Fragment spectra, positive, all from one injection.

{"title": "F1", "charge": "1+", "pepmass": 316.1872, "moz": [70.066, 72.081, 84.045, 86.097, 102.055, 116.071, 129.103, 132.102, 141.067, 157.097, 159.077, 173.129, 185.093, 187.072, 189.124, 201.124, 229.155, 316.187], "abundance": [77, 21, 13, 100, 11, 63, 10, 40, 32, 36, 22, 40, 23, 19, 12, 19, 43, 10], "label": ["C4H8N+", "C4H10N+", "C4H6NO+", "C5H12N+", "C4H8NO2+", "C5H10NO2+", "C6H13N2O+", "C6H14NO2+", "C6H9N2O2+", "C7H13N2O2+", "C6H11N2O3+", "C8H17N2O2+", "C8H13N2O3+", "C7H11N2O4+", "C8H17N2O3+", "C9H17N2O3+", "C11H21N2O3+", "C14H26N3O5+ precursor"]}
Interpretation: Ion C14H26N3O5+, likely [M+H]+ of C14H25N3O5; structure open. Class: Carboxylic acids and derivatives. Eluted at 1.1 min.
Possible structures for C14H25N3O5 [M+H]+ (probability): Ser-Pro-Leu, CC(C)CC(NC(=O)C1CCCN1C(=O)C(N)CO)C(=O)O, p=0.12 | Ser-Pro-Ile, CCC(C)C(NC(=O)C1CCCN1C(=O)C(N)CO)C(=O)O, p=0.06 | not listed, p=0.82

{"title": "F2", "charge": "1+", "pepmass": 524.3106, "moz": [70.065, 72.081, 86.097, 98.060, 116.071, 120.081, 126.055, 136.076, 183.150, 184.074, 195.114, 211.145, 217.119, 218.122, 263.139, 314.171, 315.175, 341.219], "abundance": [70, 9, 14, 6, 9, 9, 8, 8, 17, 5, 7, 11, 60, 7, 7, 100, 17, 6], "label": ["C4H8N+", "C4H10N+", "C5H12N+", "C5H8NO+", "C5H10NO2+", "C8H10N+", "C6H8NO2+", "C8H10NO+", "C10H19N2O+", "", "C10H15N2O2+", "C11H19N2O2+", "C9H17N2O4+", "", "C14H19N2O3+", "C14H24N3O5+", "", "C16H29N4O4+"]}
Interpretation: Ion C25H42N5O7+, likely [M+H]+ of C25H41N5O7; structure open. Class: Polypeptides. Eluted at 1.8 min.
Possible structures for C25H41N5O7 [M+H]+ (probability): CCC(C)C(NC(=O)C1CCCN1)C(=O)N1CCCC1C(=O)N1CCCC1C(=O)NC(C(=O)O)C(C)O (in silico), p=0.13 | not listed, p=0.87

{"title": "F3", "charge": "1+", "pepmass": 414.2711, "moz": [70.065, 72.081, 84.081, 86.097, 110.072, 127.087, 129.103, 130.087, 143.118, 147.113, 173.093, 187.108, 215.139, 226.155, 229.155, 244.166, 245.170, 414.272], "abundance": [100, 12, 20, 43, 11, 7, 31, 12, 14, 23, 12, 31, 27, 10, 17, 45, 6, 31], "label": ["C4H8N+", "C4H10N+", "C5H10N+", "C5H12N+", "C5H8N3+", "C6H11N2O+", "C6H13N2O+", "C6H12NO2+", "C7H15N2O+", "C6H15N2O2+", "C7H13N2O3+", "C8H15N2O3+", "C10H19N2O3+", "C11H20N3O2+", "C11H21N2O3+", "C11H22N3O3+", "", "C19H36N5O5+ precursor"]}
Interpretation: Ion C19H36N5O5+, likely [M+H]+ of C19H35N5O5; structure open. Class: Polypeptides. Eluted at 0.6 min.
Possible structures for C19H35N5O5 [M+H]+ (probability): CC(C)CC(N)C(=O)NCC(=O)N1CCCC1C(=O)NC(CCCCN)C(=O)O (in silico), p=0.13 | CCC(C)C(N)C(=O)NCC(=O)N1CCCC1C(=O)NC(CCCCN)C(=O)O (in silico), p=0.06 | not listed, p=0.81

{"title": "F4", "charge": "1+", "pepmass": 382.1617, "moz": [60.045, 70.066, 72.081, 74.060, 84.045, 86.097, 101.071, 110.072, 120.081, 126.056, 129.066, 136.076, 154.051, 166.087, 171.077, 189.088, 217.082, 281.114], "abundance": [20, 23, 28, 54, 20, 29, 15, 31, 71, 24, 37, 30, 17, 65, 76, 100, 96, 15], "label": ["C2H6NO+", "C4H8N+", "C4H10N+", "C3H8NO+", "C4H6NO+", "C5H12N+", "C4H9N2O+", "C5H8N3+", "C8H10N+", "C6H8NO2+", "C5H9N2O2+", "C8H10NO+", "C7H8NO3+", "C9H12NO2+", "C7H11N2O3+", "C7H13N2O4+", "C8H13N2O5+", "C13H17N2O5+"]}
Interpretation: Ion C17H24N3O7+, likely [M+H]+ of C17H23N3O7; structure open. Eluted at 1.6 min.
Possible structures for C17H23N3O7 [M+H]+ (probability): Asp-Thr-Phe, CC(O)C(NC(=O)C(N)CC(=O)O)C(=O)NC(Cc1ccccc1)C(=O)O, p=0.09 | Ser-Glu-Phe, NC(CO)C(=O)NC(CCC(=O)O)C(=O)NC(Cc1ccccc1)C(=O)O, p=0.07 | Glu-Ser-Phe, NC(CCC(=O)O)C(=O)NC(CO)C(=O)NC(Cc1ccccc1)C(=O)O, p=0.04 | not listed, p=0.80

{"title": "F5", "charge": "1+", "pepmass": 395.1897, "moz": [70.065, 72.081, 84.081, 86.097, 87.055, 110.072, 116.071, 120.081, 129.103, 136.076, 199.070, 237.121, 266.112, 283.102, 296.122, 297.125, 365.180, 395.191], "abundance": [17, 7, 5, 6, 5, 12, 5, 15, 5, 11, 22, 4, 6, 5, 53, 7, 4, 100], "label": ["C4H8N+", "C4H10N+", "C5H10N+", "C5H12N+", "C3H7N2O+", "C5H8N3+", "C5H10NO2+", "C8H10N+", "C6H13N2O+", "C8H10NO+", "C6H12N2NaO4+", "C10H18N2NaO3+", "C10H17N3NaO4+", "C9H16N4NaO5+", "C11H19N3NaO5+", "", "C15H26N4NaO5+", "C16H28N4NaO6+ precursor"]}
Interpretation: Ion C16H28N4NaO6+, likely [M+Na]+ of C16H28N4O6; structure open. Class: Polypeptides. Eluted at 0.7 min.
Possible structures for C16H28N4O6 [M+Na]+ (probability): CC(N)C(=O)NC(CO)C(=O)N1CCCC1C(=O)NC(C(=O)O)C(C)C (in silico), p=0.21 | not listed, p=0.79

{"title": "F6", "charge": "1+", "pepmass": 423.2240, "moz": [60.045, 70.066, 72.081, 84.045, 84.081, 86.097, 102.055, 110.072, 120.081, 121.085, 129.103, 136.076, 163.072, 166.087, 233.165, 234.169, 261.160, 423.222], "abundance": [8, 12, 10, 9, 9, 94, 7, 7, 100, 9, 9, 8, 15, 17, 73, 12, 16, 9], "label": ["C2H6NO+", "C4H8N+", "C4H10N+", "C4H6NO+", "C5H10N+", "C5H12N+", "C4H8NO2+", "C5H8N3+", "C8H10N+", "", "C6H13N2O+", "C8H10NO+", "C5H11N2O4+", "C9H12NO2+", "C14H21N2O+", "", "C15H21N2O2+", "C20H31N4O6+ precursor"]}
Interpretation: Ion C20H31N4O6+, likely [M+H]+ of C20H30N4O6; structure open. Class: Polypeptides. Eluted at 1.7 min.

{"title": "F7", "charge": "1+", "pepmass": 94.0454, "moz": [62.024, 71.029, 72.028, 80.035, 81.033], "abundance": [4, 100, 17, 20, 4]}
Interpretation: Unknown. Eluted at 0.5 min.

{"title": "F8", "charge": "1+", "pepmass": 181.0976, "moz": [72.937, 90.948, 93.070, 110.097, 113.964, 119.050, 123.044, 131.975, 136.076, 138.092, 139.095, 141.959, 147.045, 159.969, 164.071, 165.055, 181.098], "abundance": [14, 7, 7, 18, 28, 3, 6, 13, 17, 100, 9, 8, 3, 10, 10, 10, 4], "label": ["", "", "C7H9+", "C7H12N+", "", "", "C7H7O2+", "", "C8H10NO+", "C8H12NO+", "", "", "", "", "C9H10NO2+", "", "C9H13N2O2+ precursor"]}
Interpretation: The ion is C9H13N2O2+. Eluted at 0.7 min.

{"title": "F9", "charge": "1+", "pepmass": 196.0977, "moz": [70.065, 72.937, 113.964, 120.081, 122.060, 126.092, 131.975, 136.076, 137.060, 137.084, 149.962, 150.092, 154.087, 172.953, 172.978, 179.071, 181.074, 196.098], "abundance": [3, 3, 16, 6, 3, 3, 9, 22, 5, 8, 3, 3, 6, 5, 3, 2, 3, 100], "label": ["C4H8N+", "", "", "C8H10N+", "C7H8NO+", "C7H12NO+", "", "C8H10NO+", "C8H9O2+", "C8H11NO+•", "", "C9H12NO+", "C8H12NO2+", "", "", "C10H11O3+", "C9H11NO3+•", "C10H14NO3+ precursor"]}
Interpretation: The ion is C10H14NO3+. Eluted at 0.8 min.

{"title": "F10", "charge": "1+", "pepmass": 322.1744, "moz": [70.066, 72.081, 74.060, 84.045, 84.081, 86.097, 110.072, 113.071, 120.081, 129.103, 130.087, 138.053, 159.077, 166.087, 209.090, 225.121, 226.125, 322.174], "abundance": [27, 33, 8, 12, 12, 45, 15, 6, 13, 7, 6, 26, 6, 11, 6, 55, 6, 100], "label": ["C4H8N+", "C4H10N+", "C3H8NO+", "C4H6NO+", "C5H10N+", "C5H12N+", "C5H8N3+", "C5H9N2O+", "C8H10N+", "C6H13N2O+", "C6H12NO2+", "C5H9NNaO2+", "C6H11N2O3+", "C9H12NO2+", "C8H14N2NaO3+", "C9H18N2NaO3+", "", "C14H25N3NaO4+ precursor"]}
Interpretation: Ion C14H25N3NaO4+, likely [M+Na]+ of C14H25N3O4; structure open. Eluted at 1.6 min.
Possible structures for C14H25N3O4 [M+Na]+ (probability): Leu-Ala-Pro, CC(C)CC(N)C(=O)NC(C)C(=O)N1CCCC1C(=O)O, p=0.16 | Ile-Ala-Pro, CCC(C)C(N)C(=O)NC(C)C(=O)N1CCCC1C(=O)O, p=0.15 | not listed, p=0.69

{"title": "F11", "charge": "1+", "pepmass": 191.0921, "moz": [69.034, 87.044, 88.048, 105.055], "abundance": [12, 100, 4, 17], "label": ["C4H5O+", "C4H7O2+", "", "C4H9O3+"]}
Interpretation: Ion C8H15O5+, likely [M+H]+ of C8H14O5; structure open. Eluted at 1.7 min.
Possible structures for C8H14O5 [M+H]+ (probability): CC(O)CC(=O)OC(C)CC(=O)O, p=0.26 | not listed, p=0.74

{"title": "F12", "charge": "1+", "pepmass": 188.0713, "moz": [70.066, 72.081, 84.045, 84.960, 86.097, 88.022, 88.953, 118.065, 121.967, 128.071, 130.066, 143.118, 144.081, 146.061, 147.064, 162.055, 165.982, 188.071], "abundance": [8, 7, 7, 7, 10, 9, 17, 21, 12, 5, 6, 5, 17, 100, 10, 7, 5, 29], "label": ["", "", "C4H6NO+", "", "", "", "", "C8H8N+", "", "", "C9H8N+", "", "C10H10N+", "C9H8NO+", "", "C9H8NO2+", "", "C11H10NO2+ precursor"]}
Interpretation: The ion is C11H10NO2+. Eluted at 1.4 min.

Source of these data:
Source: Mus musculus
Mass spectrometer: Q-Exactive
Material: feces
Genotype: Apoe knockout
Project: ApoEKO IHC mousegut
